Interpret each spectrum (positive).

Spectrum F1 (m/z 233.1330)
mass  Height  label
204.094  100
203.086  90  C16H11+ (C2H6 lost)
218.109  64
191.086  52  C15H11+ (C3H6 lost)
205.101  47  C16H13+ (C2H4 lost)
91.054  45  C7H7+
178.078  36
233.134  34  C18H17+ precursor
217.104  34  C17H13+ (CH4 lost)
192.094  32
190.078  27
219.112  27
105.069  27  C8H9+
115.056  27  C9H7+
117.072  23  C9H9+
129.069  23  C10H9+
202.079  21
216.092  20
179.086  17  C14H11+ (C4H6 lost)
116.059  16
155.084  15  C12H11+ (C6H6 lost)
92.056  14
215.084  14
153.069  12  C12H9+ (C6H8 lost)
189.070  11  C15H9+ (C3H8 lost)
231.113  11
141.073  11
142.080  8
144.082  8
103.054  8  C8H7+
131.086  8  C10H11+
118.082  8
132.902  8
134.998  8
204.935  8
123.041  8
Annotation?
Ion formula C18H17+; adduct and structure open. Class: Dibenzocycloheptenes. It comes off at 284 s.

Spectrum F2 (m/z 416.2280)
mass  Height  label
202.108  100  C9H16NO4+
145.051  37  C6H9O4+
123.118  16  C9H15+
203.113  13
216.124  13  C10H18NO4+
416.226  12  C20H34NO8+ precursor
159.065  12  C7H11O4+
228.124  8  C11H18NO4+
102.092  7  C5H12NO+
115.039  7  C5H7O3+
99.045  6  C5H7O2+
81.071  5  C6H9+
101.024  5  C4H5O3+
84.081  5  C5H10N+
146.051  4
124.121  4
217.128  4
Best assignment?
Likely formula C20H33NO8 ([M+H]+, ion C20H34NO8+). It comes off at 187 s.
Possible structures for C20H33NO8 [M+H]+ (probability): 21% COC(=O)CCC(=O)OC1CC(C)(C)N(CCOC(=O)CCC(=O)O)C(C)(C)C1 (in silico); 79% other

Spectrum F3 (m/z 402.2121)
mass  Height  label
202.108  100  C9H16NO4+
145.050  32  C6H9O4+
203.112  12
123.117  10  C9H15+
402.214  10  C19H32NO8+ precursor
102.092  9  C5H12NO+
184.100  5
146.060  5  C9H8NO+
162.075  5  C6H12NO4+
228.121  5
128.108  4  C7H14NO+
100.049  4
311.010  4
243.947  3
115.960  3
184.171  3
145.073  3
113.967  3
123.138  3
55.953  3
101.023  3
Identity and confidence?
Likely formula C19H31NO8 ([M+H]+, ion C19H32NO8+). Class: Carboxylic acids and derivatives. It comes off at 155 s.
Possible structures for C19H31NO8 [M+H]+ (probability): 22% CC1(C)CC(OC(=O)CCC(=O)O)CC(C)(C)N1CCOC(=O)CCC(=O)O (in silico); 78% other

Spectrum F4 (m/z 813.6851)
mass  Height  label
184.074  100  C5H15NO4P+
207.999  13  C5H7NO6P+
140.075  12
212.267  11
696.737  10
185.075  10
134.979  10
114.088  9
133.092  9
181.045  9
605.550  9
219.154  8
149.955  8
575.497  8
720.089  8
196.871  7
135.005  7
378.042  7
175.027  7  C5H8N2O3P+
586.695  7
289.266  7
556.777  7
614.791  7
55.017  7  C3H3O+
361.272  7
391.002  7
628.609  7
751.588  7
208.998  7  C4H6N2O6P+
618.711  7
672.124  7
811.246  6
292.252  6
365.099  6
549.727  6
630.724  6
Best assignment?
SM 42:2;O2, C47H93N2O6P, [M+H]+; sphingomyelin by its class-specific fragments. It comes off at 473 s.

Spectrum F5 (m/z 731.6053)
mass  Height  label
184.073  100  C5H15NO4P+
185.080  24
125.002  13  C2H6O4P+
255.126  8
121.069  8
89.059  7
270.039  7
422.278  7
223.091  6
530.610  6
500.811  6
129.053  6
655.846  6
340.303  6  C24H38N+
654.523  6  C38H73NO5P+ (C3H11NO lost)
263.235  6
286.911  6
413.263  6
435.323  6  C23H48O5P+
458.288  6
380.946  5
86.097  5  C5H12N+
438.788  5
441.102  5
204.087  5
373.015  5
622.842  5
148.983  5
381.307  5
572.792  5
184.977  5
244.843  5
261.147  5
338.273  5
361.779  5
285.156  5  C10H26N2O5P+
Which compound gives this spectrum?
sphingomyelin; SM 36:1;O2; C41H83N2O6P; [M+H]+. It comes off at 501 s.

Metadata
Organism or sample type: Homo sapiens
Acquired on: maXis
Method: RPLC positive mode, maXis impact HD
Material: breast milk
Data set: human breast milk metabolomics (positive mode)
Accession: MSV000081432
